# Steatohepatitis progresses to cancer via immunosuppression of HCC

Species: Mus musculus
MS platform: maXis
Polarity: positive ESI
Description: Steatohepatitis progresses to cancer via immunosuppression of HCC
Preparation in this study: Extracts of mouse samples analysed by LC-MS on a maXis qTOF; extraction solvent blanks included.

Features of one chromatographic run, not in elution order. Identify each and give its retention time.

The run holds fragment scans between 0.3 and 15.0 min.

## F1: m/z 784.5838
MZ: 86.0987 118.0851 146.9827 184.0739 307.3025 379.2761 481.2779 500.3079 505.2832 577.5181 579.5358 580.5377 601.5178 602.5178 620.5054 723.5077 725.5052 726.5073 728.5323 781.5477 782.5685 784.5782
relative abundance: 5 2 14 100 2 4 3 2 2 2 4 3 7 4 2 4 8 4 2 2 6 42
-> [M+H]+ of PC 36:3, C44H82NO8P. Confidence 0.93. It comes off at 10.3 min.
Peak formulas, by exact mass: 784.5782: C44H83NO8P+ (precursor); 726.5073: C40H73NO8P+ loss of C4H10; 602.5178: C38H68NO4+; 601.5178: C39H69O4+; 184.0739: C5H15NO4P+

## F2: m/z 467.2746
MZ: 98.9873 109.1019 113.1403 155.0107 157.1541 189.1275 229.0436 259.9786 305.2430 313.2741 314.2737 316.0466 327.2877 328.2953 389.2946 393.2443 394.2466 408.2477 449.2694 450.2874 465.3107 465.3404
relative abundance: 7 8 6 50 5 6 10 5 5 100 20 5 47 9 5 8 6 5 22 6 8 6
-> Ion formula C22H44O8P+; adduct and structure open. Confidence 0.94. It comes off at 7.8 min.
Peak formulas, by exact mass: 449.2694: C22H42O7P+ loss of H2O; 313.2741: C19H37O3+; 189.1275: C13H17O+; 155.0107: C3H8O5P+; 109.1019: C8H13+

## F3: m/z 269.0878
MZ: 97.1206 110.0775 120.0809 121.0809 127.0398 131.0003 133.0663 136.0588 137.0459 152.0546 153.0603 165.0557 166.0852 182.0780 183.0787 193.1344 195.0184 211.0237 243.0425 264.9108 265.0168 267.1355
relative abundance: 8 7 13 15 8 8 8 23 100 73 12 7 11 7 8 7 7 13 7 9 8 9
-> Likely formula C10H12N4O5 ([M+H]+, ion C10H13N4O5+). Confidence 0.90. It comes off at 1.1 min.
Peak formulas, by exact mass: 211.0237: C7H5N3O5+•; 166.0852: C7H10N4O+•; 137.0459: C5H5N4O+; 127.0398: C6H7O3+; 120.0809: C8H10N+
Ranked candidates for C10H12N4O5 [M+H]+: Allopurinol riboside, OCC1OC(n2ncc3c(O)ncnc32)C(O)C1O, p=23%; Inosine, O=c1nc[nH]c2c1ncn2C1OC(CO)C(O)C1O, p=6%; 2-(hydroxymethyl)-5-purin-9-yloxyoxolane-3,4-diol, OCC1OC(On2cnc3cncnc32)C(O)C1O, p=5%; none of these, p=66%

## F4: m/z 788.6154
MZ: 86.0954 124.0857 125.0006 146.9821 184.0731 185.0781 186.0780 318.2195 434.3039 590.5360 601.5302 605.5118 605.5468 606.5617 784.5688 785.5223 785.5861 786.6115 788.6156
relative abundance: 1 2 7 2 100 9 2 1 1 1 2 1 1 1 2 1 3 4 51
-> Likely formula C44H86NO8P ([M+H]+, ion C44H87NO8P+). Class: Glycerophospholipids. Confidence 0.96. It comes off at 11.7 min.
Peak formulas, by exact mass: 788.6156: C44H87NO8P+ (precursor); 184.0731: C5H15NO4P+; 125.0006: C2H6O4P+

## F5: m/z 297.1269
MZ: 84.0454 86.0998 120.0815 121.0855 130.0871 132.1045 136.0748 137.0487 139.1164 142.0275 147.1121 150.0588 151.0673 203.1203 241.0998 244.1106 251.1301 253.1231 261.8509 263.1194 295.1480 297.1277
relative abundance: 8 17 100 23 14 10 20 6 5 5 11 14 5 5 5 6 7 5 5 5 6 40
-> Likely formula C14H20N2O3S ([M+H]+, ion C14H21N2O3S+). Confidence 0.97. It comes off at 2.2 min.
Peak formulas, by exact mass: 297.1277: C14H21N2O3S+ (precursor); 241.0998: C11H17N2O2S+ loss of C3H4O; 150.0588: C5H12NO2S+; 130.0871: C6H12NO2+; 120.0815: C8H10N+; 84.0454: C4H6NO+

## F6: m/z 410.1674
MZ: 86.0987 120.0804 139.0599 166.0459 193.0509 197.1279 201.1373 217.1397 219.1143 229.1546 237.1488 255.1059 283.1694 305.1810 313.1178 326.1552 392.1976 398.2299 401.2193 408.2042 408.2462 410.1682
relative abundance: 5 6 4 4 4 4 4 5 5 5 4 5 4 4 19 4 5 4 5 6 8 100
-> Likely formula C20H25N3O5 ([M+Na]+, ion C20H25N3NaO5+). Class: Carboxylic acids and derivatives. This ion alone may not settle the call. Confidence 0.93. It comes off at 3.1 min.
Peak formulas, by exact mass: 410.1682: C20H25N3NaO5+ (precursor); 255.1059: C19H13N+•; 237.1488: C14H21O3+; 229.1546: C11H21N2O3+; 201.1373: C11H18N2Na+; 193.0509: C10H9O4+; 166.0459: C3H8N3O5+; 139.0599: C4H11O5+; 120.0804: C8H10N+

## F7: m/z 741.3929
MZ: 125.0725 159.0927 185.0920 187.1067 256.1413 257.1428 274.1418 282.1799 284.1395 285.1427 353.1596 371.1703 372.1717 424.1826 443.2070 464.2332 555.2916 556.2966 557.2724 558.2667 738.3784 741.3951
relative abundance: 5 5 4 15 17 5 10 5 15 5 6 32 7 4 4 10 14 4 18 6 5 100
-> Likely formula C36H52N8O9 ([M+H]+, ion C36H53N8O9+). Confidence 0.93. It comes off at 3.3 min.
Peak formulas, by exact mass: 741.3951: C36H53N8O9+ (precursor); 558.2667: C26H36N7O7+; 464.2332: C25H30N5O4+; 284.1395: C16H18N3O2+; 185.0920: C8H13N2O3+; 159.0927: C10H11N2+

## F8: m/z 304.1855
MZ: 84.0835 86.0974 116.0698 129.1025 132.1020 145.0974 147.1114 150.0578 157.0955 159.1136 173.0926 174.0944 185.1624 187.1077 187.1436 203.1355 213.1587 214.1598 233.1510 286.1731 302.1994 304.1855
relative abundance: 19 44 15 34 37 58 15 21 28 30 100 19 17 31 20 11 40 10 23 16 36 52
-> Likely formula C13H25N3O5 ([M+H]+, ion C13H26N3O5+). Confidence 0.90. It comes off at 1.8 min.
Peak formulas, by exact mass: 304.1855: C13H26N3O5+ (precursor); 233.1510: C10H21N2O4+ loss of C3H5NO; 187.1436: C9H19N2O2+; 187.1077: C8H15N2O3+; 173.0926: C7H13N2O3+; 159.1136: C7H15N2O2+; 145.0974: C6H13N2O2+; 132.1020: C6H14NO2+; 129.1025: C6H13N2O+; 86.0974: C5H12N+

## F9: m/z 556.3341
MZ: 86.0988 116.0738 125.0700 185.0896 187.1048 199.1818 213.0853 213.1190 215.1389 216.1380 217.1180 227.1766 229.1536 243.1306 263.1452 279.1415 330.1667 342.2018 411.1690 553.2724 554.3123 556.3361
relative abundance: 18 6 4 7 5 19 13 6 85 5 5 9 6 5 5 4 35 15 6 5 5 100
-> Likely formula C26H45N5O8 ([M+H]+, ion C26H46N5O8+). Confidence 0.95. It comes off at 2.7 min.
Peak formulas, by exact mass: 556.3361: C26H46N5O8+ (precursor); 342.2018: C16H28N3O5+; 330.1667: C14H24N3O6+; 263.1452: C19H19O+; 243.1306: C6H19N4O6+; 227.1766: C12H23N2O2+; 217.1180: C9H17N2O4+; 216.1380: C14H18NO+; 215.1389: C10H19N2O3+; 213.1190: C5H17N4O5+; 199.1818: C11H23N2O+
Ranked candidates for C26H45N5O8 [M+H]+: CCC(C)C(N)C(=O)NC(C(=O)NC(CC(=O)O)C(=O)N1CCCC1C(=O)NC(C(=O)O)C(C)C)C(C)CC (in silico), p=7%; CCC(C)C(NC(=O)C(N)CC(C)C)C(=O)NC(CC(=O)O)C(=O)N1CCCC1C(=O)NC(C(=O)O)C(C)C (in silico), p=4%; CC(C)CC(N)C(=O)NC(CC(C)C)C(=O)NC(CC(=O)O)C(=O)N1CCCC1C(=O)NC(C(=O)O)C(C)C (in silico), p=3%; none of these, p=86%

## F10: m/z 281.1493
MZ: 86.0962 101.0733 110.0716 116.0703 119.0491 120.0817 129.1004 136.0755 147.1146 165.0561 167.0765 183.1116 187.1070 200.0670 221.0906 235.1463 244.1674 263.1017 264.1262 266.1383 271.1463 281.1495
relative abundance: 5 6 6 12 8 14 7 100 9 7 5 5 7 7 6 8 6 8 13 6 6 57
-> Likely formula C14H20N2O4 ([M+H]+, ion C14H21N2O4+). Confidence 0.91. It comes off at 1.7 min.
Peak formulas, by exact mass: 281.1495: C14H21N2O4+ (precursor); 235.1463: C13H19N2O2+ loss of CH2O2; 165.0561: C9H9O3+; 136.0755: C8H10NO+; 120.0817: C8H10N+; 119.0491: C8H7O+; 116.0703: C5H10NO2+; 86.0962: C5H12N+
Ranked candidates for C14H20N2O4 [M+H]+: Tyrosyl-Valine, CC(C)C(NC(=O)C(N)Cc1ccc(O)cc1)C(=O)O, p=12%; CCCC(NC(=O)C(N)Cc1ccc(O)cc1)C(=O)O (in silico), p=5%; CCCC(N)C(=O)NC(Cc1ccc(O)cc1)C(=O)O, p=3%; none of these, p=80%
